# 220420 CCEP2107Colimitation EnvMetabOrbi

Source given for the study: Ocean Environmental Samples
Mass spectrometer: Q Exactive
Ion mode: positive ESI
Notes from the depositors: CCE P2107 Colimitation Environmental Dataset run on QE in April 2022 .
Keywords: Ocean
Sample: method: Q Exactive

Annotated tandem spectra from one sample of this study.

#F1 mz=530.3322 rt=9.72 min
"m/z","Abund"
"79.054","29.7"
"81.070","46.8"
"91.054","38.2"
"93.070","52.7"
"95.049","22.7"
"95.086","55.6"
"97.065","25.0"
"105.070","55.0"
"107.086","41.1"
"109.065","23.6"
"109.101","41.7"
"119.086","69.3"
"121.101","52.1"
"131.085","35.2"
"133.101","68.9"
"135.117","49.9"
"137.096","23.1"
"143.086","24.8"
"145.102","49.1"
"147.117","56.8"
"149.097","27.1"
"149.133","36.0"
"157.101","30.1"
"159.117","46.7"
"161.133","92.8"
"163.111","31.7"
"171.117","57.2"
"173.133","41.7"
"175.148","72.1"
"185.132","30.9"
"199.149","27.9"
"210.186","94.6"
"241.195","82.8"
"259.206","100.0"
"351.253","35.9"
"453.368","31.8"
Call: Composition C27H48NO9+; not identified further.
Assigned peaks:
- 79.054: C6H7+
- 81.070: C6H9+
- 91.054: C7H7+
- 93.070: C7H9+
- 95.049: C6H7O+
- 95.086: C7H11+
- 97.065: C6H9O+
- 105.070: C8H9+
- 107.086: C8H11+
- 109.065: C7H9O+
- 109.101: C8H13+
- 119.086: C9H11+
- 121.101: C9H13+
- 131.085: C10H11+
- 133.101: C10H13+
- 135.117: C10H15+
- 137.096: C9H13O+
- 143.086: C11H11+
- 145.102: C11H13+
- 147.117: C11H15+
- 149.097: C10H13O+
- 149.133: C11H17+
- 157.101: C12H13+
- 159.117: C12H15+
- 161.133: C12H17+
- 163.111: C11H15O+
- 171.117: C13H15+
- 173.133: C13H17+
- 175.148: C13H19+
- 185.132: C14H17+
- 199.149: C15H19+
- 210.186: C13H24NO+
- 241.195: C18H25+
- 259.206: C18H27O+
- 351.253: C21H35O4+

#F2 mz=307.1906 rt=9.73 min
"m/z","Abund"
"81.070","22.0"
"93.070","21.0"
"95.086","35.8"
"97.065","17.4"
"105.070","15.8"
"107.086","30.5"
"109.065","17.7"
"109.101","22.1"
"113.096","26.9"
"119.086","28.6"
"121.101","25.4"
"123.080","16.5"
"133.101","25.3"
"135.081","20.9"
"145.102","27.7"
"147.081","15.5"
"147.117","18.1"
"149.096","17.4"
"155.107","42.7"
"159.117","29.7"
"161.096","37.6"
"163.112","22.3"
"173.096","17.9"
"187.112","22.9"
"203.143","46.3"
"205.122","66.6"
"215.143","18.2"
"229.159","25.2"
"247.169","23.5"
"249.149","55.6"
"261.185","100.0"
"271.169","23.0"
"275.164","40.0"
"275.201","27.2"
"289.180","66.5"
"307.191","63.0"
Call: Composition C18H27O4+; not identified further.
Assigned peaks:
- 81.070: C6H9+
- 93.070: C7H9+
- 95.086: C7H11+
- 97.065: C6H9O+
- 105.070: C8H9+
- 107.086: C8H11+
- 109.065: C7H9O+
- 109.101: C8H13+
- 113.096: C7H13O+
- 119.086: C9H11+
- 121.101: C9H13+
- 123.080: C8H11O+
- 133.101: C10H13+
- 135.081: C9H11O+
- 145.102: C11H13+
- 147.081: C10H11O+
- 147.117: C11H15+
- 149.096: C10H13O+
- 155.107: C9H15O2+
- 159.117: C12H15+
- 161.096: C11H13O+
- 163.112: C11H15O+
- 173.096: C12H13O+
- 187.112: C13H15O+
- 203.143: C14H19O+
- 205.122: C13H17O2+
- 215.143: C15H19O+
- 229.159: C16H21O+
- 247.169: C16H23O2+
- 249.149: C15H21O3+
- 261.185: C17H25O2+
- 271.169: C18H23O2+
- 275.164: C17H23O3+
- 289.180: C18H25O3+
- 307.191: C18H27O4+ (precursor)

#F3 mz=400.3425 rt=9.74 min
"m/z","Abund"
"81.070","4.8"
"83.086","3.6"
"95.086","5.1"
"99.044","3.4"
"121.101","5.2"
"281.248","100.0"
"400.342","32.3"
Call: Composition C23H46NO4+; not identified further.
Assigned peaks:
- 81.070: C6H9+
- 95.086: C7H11+
- 121.101: C9H13+
- 281.248: C18H33O2+
- 400.342: C23H46NO4+ (precursor)

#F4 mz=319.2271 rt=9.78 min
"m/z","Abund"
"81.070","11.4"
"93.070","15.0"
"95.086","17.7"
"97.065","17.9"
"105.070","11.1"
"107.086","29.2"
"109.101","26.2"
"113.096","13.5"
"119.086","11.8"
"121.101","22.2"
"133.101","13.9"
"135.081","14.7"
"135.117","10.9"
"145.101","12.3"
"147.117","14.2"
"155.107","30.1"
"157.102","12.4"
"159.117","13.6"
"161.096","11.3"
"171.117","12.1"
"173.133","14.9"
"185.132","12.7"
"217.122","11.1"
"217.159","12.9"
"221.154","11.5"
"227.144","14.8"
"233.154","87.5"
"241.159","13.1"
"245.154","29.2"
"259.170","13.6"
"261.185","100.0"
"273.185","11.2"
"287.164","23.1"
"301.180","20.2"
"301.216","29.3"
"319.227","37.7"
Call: Composition C20H31O3+; not identified further.
Assigned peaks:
- 81.070: C6H9+
- 93.070: C7H9+
- 95.086: C7H11+
- 97.065: C6H9O+
- 105.070: C8H9+
- 107.086: C8H11+
- 109.101: C8H13+
- 113.096: C7H13O+
- 119.086: C9H11+
- 121.101: C9H13+
- 133.101: C10H13+
- 135.081: C9H11O+
- 135.117: C10H15+
- 145.101: C11H13+
- 147.117: C11H15+
- 155.107: C9H15O2+
- 157.102: C12H13+
- 159.117: C12H15+
- 161.096: C11H13O+
- 171.117: C13H15+
- 173.133: C13H17+
- 185.132: C14H17+
- 217.122: C14H17O2+
- 217.159: C15H21O+
- 221.154: C14H21O2+
- 233.154: C15H21O2+
- 241.159: C17H21O+
- 245.154: C16H21O2+
- 259.170: C17H23O2+
- 261.185: C17H25O2+
- 273.185: C18H25O2+
- 301.216: C20H29O2+
- 319.227: C20H31O3+ (precursor)

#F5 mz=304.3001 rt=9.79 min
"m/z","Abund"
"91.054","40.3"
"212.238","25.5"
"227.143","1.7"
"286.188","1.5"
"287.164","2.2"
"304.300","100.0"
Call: Benzododecinium, CCCCCCCCCCCC[N+](C)(C)Cc1ccccc1 or a close isomer (C21H38N, [M]+).
Ranked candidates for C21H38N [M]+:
- Benzododecinium, CCCCCCCCCCCC[N+](C)(C)Cc1ccccc1: 95%
- none of these: 5%
Assigned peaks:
- 91.054: C7H7+
- 212.238: C14H30N+
- 304.300: C21H38N+ (precursor)

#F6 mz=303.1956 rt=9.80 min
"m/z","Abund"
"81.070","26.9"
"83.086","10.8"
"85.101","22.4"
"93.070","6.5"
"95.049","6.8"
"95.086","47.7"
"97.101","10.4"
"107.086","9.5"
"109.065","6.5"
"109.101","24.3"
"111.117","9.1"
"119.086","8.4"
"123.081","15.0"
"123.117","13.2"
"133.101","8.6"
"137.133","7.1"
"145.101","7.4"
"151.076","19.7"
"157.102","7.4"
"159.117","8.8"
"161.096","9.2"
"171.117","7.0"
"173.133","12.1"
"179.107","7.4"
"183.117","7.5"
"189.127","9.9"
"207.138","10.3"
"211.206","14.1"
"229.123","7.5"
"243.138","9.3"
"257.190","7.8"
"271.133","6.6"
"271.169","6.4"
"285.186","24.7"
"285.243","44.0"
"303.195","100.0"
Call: Composition C19H27O3+; not identified further.
Assigned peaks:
- 81.070: C6H9+
- 83.086: C6H11+
- 85.101: C6H13+
- 93.070: C7H9+
- 95.049: C6H7O+
- 95.086: C7H11+
- 97.101: C7H13+
- 107.086: C8H11+
- 109.065: C7H9O+
- 109.101: C8H13+
- 111.117: C8H15+
- 119.086: C9H11+
- 123.081: C8H11O+
- 123.117: C9H15+
- 133.101: C10H13+
- 137.133: C10H17+
- 145.101: C11H13+
- 151.076: C9H11O2+
- 157.102: C12H13+
- 159.117: C12H15+
- 161.096: C11H13O+
- 171.117: C13H15+
- 173.133: C13H17+
- 179.107: C11H15O2+
- 183.117: C14H15+
- 189.127: C13H17O+
- 207.138: C13H19O2+
- 229.123: C15H17O2+
- 243.138: C16H19O2+
- 257.190: C18H25O+
- 271.169: C18H23O2+
- 285.186: C19H25O2+
- 303.195: C19H27O3+ (precursor)

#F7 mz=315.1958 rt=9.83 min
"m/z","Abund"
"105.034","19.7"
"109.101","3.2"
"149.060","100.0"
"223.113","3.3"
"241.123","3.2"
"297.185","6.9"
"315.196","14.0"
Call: Composition C20H27O3+; not identified further.
Assigned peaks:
- 105.034: C7H5O+
- 149.060: C9H9O2+
- 297.185: C20H25O2+
- 315.196: C20H27O3+ (precursor)

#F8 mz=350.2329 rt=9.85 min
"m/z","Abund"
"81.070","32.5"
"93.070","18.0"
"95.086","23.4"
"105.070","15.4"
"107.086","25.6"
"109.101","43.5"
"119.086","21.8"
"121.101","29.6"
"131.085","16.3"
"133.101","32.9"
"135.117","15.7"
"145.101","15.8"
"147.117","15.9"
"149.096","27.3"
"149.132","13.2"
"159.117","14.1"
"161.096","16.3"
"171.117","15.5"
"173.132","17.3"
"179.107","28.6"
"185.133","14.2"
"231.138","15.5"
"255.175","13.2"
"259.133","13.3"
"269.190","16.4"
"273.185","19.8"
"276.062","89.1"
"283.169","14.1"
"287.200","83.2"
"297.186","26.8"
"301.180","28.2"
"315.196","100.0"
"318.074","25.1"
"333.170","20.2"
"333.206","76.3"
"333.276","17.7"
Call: Ion C20H32NO4+, likely [M+NH4]+ of C20H28O4; structure open.
Assigned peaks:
- 81.070: C6H9+
- 93.070: C7H9+
- 95.086: C7H11+
- 105.070: C8H9+
- 107.086: C8H11+
- 109.101: C8H13+
- 119.086: C9H11+
- 121.101: C9H13+
- 131.085: C10H11+
- 133.101: C10H13+
- 135.117: C10H15+
- 145.101: C11H13+
- 147.117: C11H15+
- 149.096: C10H13O+
- 149.132: C11H17+
- 159.117: C12H15+
- 161.096: C11H13O+
- 171.117: C13H15+
- 173.132: C13H17+
- 179.107: C11H15O2+
- 185.133: C14H17+
- 231.138: C15H19O2+
- 255.175: C18H23O+
- 269.190: C19H25O+
- 273.185: C18H25O2+
- 283.169: C19H23O2+
- 287.200: C19H27O2+
- 297.186: C20H25O2+
- 301.180: C19H25O3+
- 315.196: C20H27O3+
- 333.206: C20H29O4+

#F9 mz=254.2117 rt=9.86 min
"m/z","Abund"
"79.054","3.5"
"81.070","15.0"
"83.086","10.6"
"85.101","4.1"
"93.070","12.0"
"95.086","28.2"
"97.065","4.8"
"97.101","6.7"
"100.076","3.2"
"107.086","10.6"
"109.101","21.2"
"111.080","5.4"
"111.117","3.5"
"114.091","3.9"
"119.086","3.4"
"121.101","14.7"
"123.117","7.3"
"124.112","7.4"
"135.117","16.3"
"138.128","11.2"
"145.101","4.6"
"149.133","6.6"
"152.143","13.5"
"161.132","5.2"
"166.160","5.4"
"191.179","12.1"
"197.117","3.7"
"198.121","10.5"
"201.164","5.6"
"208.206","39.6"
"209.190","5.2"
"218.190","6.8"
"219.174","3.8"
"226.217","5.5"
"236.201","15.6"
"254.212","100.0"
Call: Composition C15H28NO2+; not identified further.
Assigned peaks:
- 79.054: C6H7+
- 81.070: C6H9+
- 83.086: C6H11+
- 85.101: C6H13+
- 93.070: C7H9+
- 95.086: C7H11+
- 97.065: C6H9O+
- 97.101: C7H13+
- 100.076: C5H10NO+
- 107.086: C8H11+
- 109.101: C8H13+
- 111.080: C7H11O+
- 111.117: C8H15+
- 114.091: C6H12NO+
- 119.086: C9H11+
- 121.101: C9H13+
- 123.117: C9H15+
- 124.112: C8H14N+
- 135.117: C10H15+
- 138.128: C9H16N+
- 149.133: C11H17+
- 152.143: C10H18N+
- 161.132: C12H17+
- 166.160: C11H20N+
- 191.179: C14H23+
- 201.164: C15H21+
- 208.206: C14H26N+
- 209.190: C14H25O+
- 218.190: C15H24N+
- 219.174: C15H23O+
- 226.217: C14H28NO+
- 236.201: C15H26NO+
- 254.212: C15H28NO2+ (precursor)

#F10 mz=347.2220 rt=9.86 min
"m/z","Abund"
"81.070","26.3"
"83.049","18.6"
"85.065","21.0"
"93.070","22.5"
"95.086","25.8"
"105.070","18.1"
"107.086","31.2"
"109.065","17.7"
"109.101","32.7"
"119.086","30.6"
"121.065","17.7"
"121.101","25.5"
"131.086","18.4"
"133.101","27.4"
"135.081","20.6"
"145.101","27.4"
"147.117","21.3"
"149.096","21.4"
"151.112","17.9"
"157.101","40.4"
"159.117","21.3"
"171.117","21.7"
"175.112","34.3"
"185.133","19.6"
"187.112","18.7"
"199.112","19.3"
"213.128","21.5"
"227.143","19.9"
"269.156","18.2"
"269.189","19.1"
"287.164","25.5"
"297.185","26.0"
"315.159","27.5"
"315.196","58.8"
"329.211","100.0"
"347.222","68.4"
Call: Composition C21H31O4+; not identified further.
Assigned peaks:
- 81.070: C6H9+
- 83.049: C5H7O+
- 85.065: C5H9O+
- 93.070: C7H9+
- 95.086: C7H11+
- 105.070: C8H9+
- 107.086: C8H11+
- 109.065: C7H9O+
- 109.101: C8H13+
- 119.086: C9H11+
- 121.065: C8H9O+
- 121.101: C9H13+
- 131.086: C10H11+
- 133.101: C10H13+
- 135.081: C9H11O+
- 145.101: C11H13+
- 147.117: C11H15+
- 149.096: C10H13O+
- 151.112: C10H15O+
- 157.101: C12H13+
- 159.117: C12H15+
- 171.117: C13H15+
- 175.112: C12H15O+
- 185.133: C14H17+
- 187.112: C13H15O+
- 199.112: C14H15O+
- 213.128: C15H17O+
- 227.143: C16H19O+
- 287.164: C18H23O3+
- 297.185: C20H25O2+
- 315.196: C20H27O3+
- 329.211: C21H29O3+
- 347.222: C21H31O4+ (precursor)

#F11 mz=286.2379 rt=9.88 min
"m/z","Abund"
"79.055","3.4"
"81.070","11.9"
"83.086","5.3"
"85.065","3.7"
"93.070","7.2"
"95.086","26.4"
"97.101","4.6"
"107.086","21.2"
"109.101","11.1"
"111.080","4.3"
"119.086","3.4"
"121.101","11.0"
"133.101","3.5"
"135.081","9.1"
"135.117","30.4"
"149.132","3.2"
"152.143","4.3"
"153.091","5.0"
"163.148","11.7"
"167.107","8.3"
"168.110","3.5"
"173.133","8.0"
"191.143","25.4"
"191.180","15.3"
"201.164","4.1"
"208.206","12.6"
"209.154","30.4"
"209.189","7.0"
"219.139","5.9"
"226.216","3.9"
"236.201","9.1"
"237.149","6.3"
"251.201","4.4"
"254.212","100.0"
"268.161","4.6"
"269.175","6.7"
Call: Composition C16H32NO3+; not identified further.
Assigned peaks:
- 81.070: C6H9+
- 83.086: C6H11+
- 93.070: C7H9+
- 95.086: C7H11+
- 97.101: C7H13+
- 107.086: C8H11+
- 109.101: C8H13+
- 111.080: C7H11O+
- 121.101: C9H13+
- 135.081: C9H11O+
- 135.117: C10H15+
- 152.143: C10H18N+
- 153.091: C9H13O2+
- 173.133: C13H17+
- 191.143: C13H19O+
- 191.180: C14H23+
- 201.164: C15H21+
- 208.206: C14H26N+
- 209.154: C13H21O2+
- 209.189: C14H25O+
- 236.201: C15H26NO+
- 251.201: C16H27O2+
- 254.212: C15H28NO2+

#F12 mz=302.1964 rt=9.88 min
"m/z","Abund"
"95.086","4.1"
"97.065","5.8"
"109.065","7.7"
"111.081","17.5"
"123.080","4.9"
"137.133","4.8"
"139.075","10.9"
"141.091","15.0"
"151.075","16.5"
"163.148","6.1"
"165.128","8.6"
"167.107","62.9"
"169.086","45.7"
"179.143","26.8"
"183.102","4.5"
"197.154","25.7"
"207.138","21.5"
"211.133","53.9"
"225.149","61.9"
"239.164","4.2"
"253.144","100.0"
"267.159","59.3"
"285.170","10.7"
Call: Composition C15H28NO5+; not identified further.
Assigned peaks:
- 95.086: C7H11+
- 97.065: C6H9O+
- 109.065: C7H9O+
- 111.081: C7H11O+
- 123.080: C8H11O+
- 137.133: C10H17+
- 139.075: C8H11O2+
- 141.091: C8H13O2+
- 151.075: C9H11O2+
- 163.148: C12H19+
- 165.128: C11H17O+
- 167.107: C10H15O2+
- 169.086: C9H13O3+
- 179.143: C12H19O+
- 183.102: C10H15O3+
- 197.154: C12H21O2+
- 207.138: C13H19O2+
- 211.133: C12H19O3+
- 225.149: C13H21O3+
- 239.164: C14H23O3+
- 253.144: C14H21O4+
- 267.159: C15H23O4+
- 285.170: C15H25O5+

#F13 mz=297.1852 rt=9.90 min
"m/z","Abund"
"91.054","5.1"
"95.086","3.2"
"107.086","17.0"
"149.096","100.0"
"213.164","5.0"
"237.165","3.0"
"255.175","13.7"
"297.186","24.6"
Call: Composition C20H25O2+; not identified further.
Assigned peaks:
- 91.054: C7H7+
- 107.086: C8H11+
- 149.096: C10H13O+
- 213.164: C16H21+
- 255.175: C18H23O+
- 297.186: C20H25O2+ (precursor)

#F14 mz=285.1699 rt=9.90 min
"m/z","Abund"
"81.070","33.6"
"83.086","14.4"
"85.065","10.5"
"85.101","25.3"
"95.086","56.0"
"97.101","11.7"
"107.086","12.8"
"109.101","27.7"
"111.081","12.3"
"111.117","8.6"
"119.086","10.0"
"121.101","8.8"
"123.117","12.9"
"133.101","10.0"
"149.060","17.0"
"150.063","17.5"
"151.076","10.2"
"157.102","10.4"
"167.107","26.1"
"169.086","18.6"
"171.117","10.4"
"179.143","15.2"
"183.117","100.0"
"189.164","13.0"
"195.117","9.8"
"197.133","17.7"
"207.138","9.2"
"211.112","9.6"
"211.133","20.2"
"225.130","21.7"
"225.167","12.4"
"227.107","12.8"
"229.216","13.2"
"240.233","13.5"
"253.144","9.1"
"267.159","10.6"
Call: Ion C15H25O5+, likely [M+H]+ of C15H24O5; structure open.
Assigned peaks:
- 81.070: C6H9+
- 83.086: C6H11+
- 85.065: C5H9O+
- 85.101: C6H13+
- 95.086: C7H11+
- 97.101: C7H13+
- 107.086: C8H11+
- 109.101: C8H13+
- 111.081: C7H11O+
- 111.117: C8H15+
- 119.086: C9H11+
- 121.101: C9H13+
- 123.117: C9H15+
- 133.101: C10H13+
- 149.060: C9H9O2+
- 151.076: C9H11O2+
- 157.102: C12H13+
- 167.107: C10H15O2+
- 169.086: C9H13O3+
- 171.117: C13H15+
- 179.143: C12H19O+
- 183.117: C14H15+
- 189.164: C14H21+
- 195.117: C15H15+
- 207.138: C13H19O2+
- 211.133: C12H19O3+
- 253.144: C14H21O4+
- 267.159: C15H23O4+

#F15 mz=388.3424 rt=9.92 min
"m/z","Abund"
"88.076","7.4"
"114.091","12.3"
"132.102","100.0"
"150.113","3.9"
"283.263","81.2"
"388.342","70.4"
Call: Composition C22H46NO4+; not identified further.
Assigned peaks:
- 88.076: C4H10NO+
- 114.091: C6H12NO+
- 132.102: C6H14NO2+
- 283.263: C18H35O2+
- 388.342: C22H46NO4+ (precursor)

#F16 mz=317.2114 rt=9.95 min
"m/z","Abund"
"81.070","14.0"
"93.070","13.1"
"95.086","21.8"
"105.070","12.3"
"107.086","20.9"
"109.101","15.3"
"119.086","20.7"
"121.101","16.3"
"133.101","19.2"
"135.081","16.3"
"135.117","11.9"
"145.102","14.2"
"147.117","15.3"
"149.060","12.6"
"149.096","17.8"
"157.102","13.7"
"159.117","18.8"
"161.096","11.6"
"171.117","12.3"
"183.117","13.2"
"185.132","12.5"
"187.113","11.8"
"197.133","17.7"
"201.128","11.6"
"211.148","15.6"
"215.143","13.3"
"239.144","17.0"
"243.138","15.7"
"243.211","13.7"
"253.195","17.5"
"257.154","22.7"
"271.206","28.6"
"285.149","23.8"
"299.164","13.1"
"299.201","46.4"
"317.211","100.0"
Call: Composition C20H29O3+; not identified further.
Assigned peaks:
- 81.070: C6H9+
- 93.070: C7H9+
- 95.086: C7H11+
- 105.070: C8H9+
- 107.086: C8H11+
- 109.101: C8H13+
- 119.086: C9H11+
- 121.101: C9H13+
- 133.101: C10H13+
- 135.081: C9H11O+
- 135.117: C10H15+
- 145.102: C11H13+
- 147.117: C11H15+
- 149.060: C9H9O2+
- 149.096: C10H13O+
- 157.102: C12H13+
- 159.117: C12H15+
- 161.096: C11H13O+
- 171.117: C13H15+
- 183.117: C14H15+
- 185.132: C14H17+
- 187.113: C13H15O+
- 197.133: C15H17+
- 201.128: C14H17O+
- 211.148: C16H19+
- 215.143: C15H19O+
- 239.144: C17H19O+
- 243.138: C16H19O2+
- 243.211: C18H27+
- 253.195: C19H25+
- 257.154: C17H21O2+
- 271.206: C19H27O+
- 299.201: C20H27O2+
- 317.211: C20H29O3+ (precursor)

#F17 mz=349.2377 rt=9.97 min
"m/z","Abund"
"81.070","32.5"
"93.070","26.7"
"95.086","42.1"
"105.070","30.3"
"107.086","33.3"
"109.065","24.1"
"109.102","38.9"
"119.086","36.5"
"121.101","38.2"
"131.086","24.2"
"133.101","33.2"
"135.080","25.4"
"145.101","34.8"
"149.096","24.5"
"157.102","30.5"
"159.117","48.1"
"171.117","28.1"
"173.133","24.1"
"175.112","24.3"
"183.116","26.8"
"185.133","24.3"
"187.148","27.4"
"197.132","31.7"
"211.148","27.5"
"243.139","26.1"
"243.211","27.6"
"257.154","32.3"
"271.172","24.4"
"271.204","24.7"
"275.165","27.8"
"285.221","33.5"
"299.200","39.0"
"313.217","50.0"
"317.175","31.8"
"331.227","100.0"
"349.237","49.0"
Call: Ion C21H33O4+, likely [M+H]+ of C21H32O4; structure open.
Ranked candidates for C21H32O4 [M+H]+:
- Alfadolone, CC12CC(=O)C3C(CCC4CC(O)CCC43C)C1CCC2C(=O)CO: 12%
- none of these: 88%
Assigned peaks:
- 81.070: C6H9+
- 93.070: C7H9+
- 95.086: C7H11+
- 105.070: C8H9+
- 107.086: C8H11+
- 109.065: C7H9O+
- 109.102: C8H13+
- 119.086: C9H11+
- 121.101: C9H13+
- 131.086: C10H11+
- 133.101: C10H13+
- 135.080: C9H11O+
- 145.101: C11H13+
- 149.096: C10H13O+
- 157.102: C12H13+
- 159.117: C12H15+
- 171.117: C13H15+
- 173.133: C13H17+
- 175.112: C12H15O+
- 183.116: C14H15+
- 185.133: C14H17+
- 187.148: C14H19+
- 243.211: C18H27+
- 275.165: C17H23O3+
- 285.221: C20H29O+
- 299.200: C20H27O2+
- 313.217: C21H29O2+
- 331.227: C21H31O3+
- 349.237: C21H33O4+ (precursor)

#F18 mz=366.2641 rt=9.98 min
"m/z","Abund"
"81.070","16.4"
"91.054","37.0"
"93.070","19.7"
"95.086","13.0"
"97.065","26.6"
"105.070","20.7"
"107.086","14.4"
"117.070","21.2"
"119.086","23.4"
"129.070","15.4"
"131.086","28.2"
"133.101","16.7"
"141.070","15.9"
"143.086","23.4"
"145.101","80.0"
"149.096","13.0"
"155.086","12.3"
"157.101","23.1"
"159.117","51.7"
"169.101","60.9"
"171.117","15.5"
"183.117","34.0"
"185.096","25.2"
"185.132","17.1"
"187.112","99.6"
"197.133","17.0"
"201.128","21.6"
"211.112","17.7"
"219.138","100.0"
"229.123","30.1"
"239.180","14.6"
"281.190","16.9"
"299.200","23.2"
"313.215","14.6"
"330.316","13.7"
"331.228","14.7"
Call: Ion C21H36NO4+, likely [M+NH4]+ of C21H32O4; structure open.
Assigned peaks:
- 81.070: C6H9+
- 91.054: C7H7+
- 93.070: C7H9+
- 95.086: C7H11+
- 97.065: C6H9O+
- 105.070: C8H9+
- 107.086: C8H11+
- 117.070: C9H9+
- 119.086: C9H11+
- 129.070: C10H9+
- 131.086: C10H11+
- 133.101: C10H13+
- 141.070: C11H9+
- 143.086: C11H11+
- 145.101: C11H13+
- 149.096: C10H13O+
- 155.086: C12H11+
- 157.101: C12H13+
- 159.117: C12H15+
- 169.101: C13H13+
- 171.117: C13H15+
- 183.117: C14H15+
- 185.096: C13H13O+
- 185.132: C14H17+
- 187.112: C13H15O+
- 197.133: C15H17+
- 201.128: C14H17O+
- 219.138: C14H19O2+
- 239.180: C18H23+
- 281.190: C20H25O+
- 299.200: C20H27O2+
- 331.228: C21H31O3+
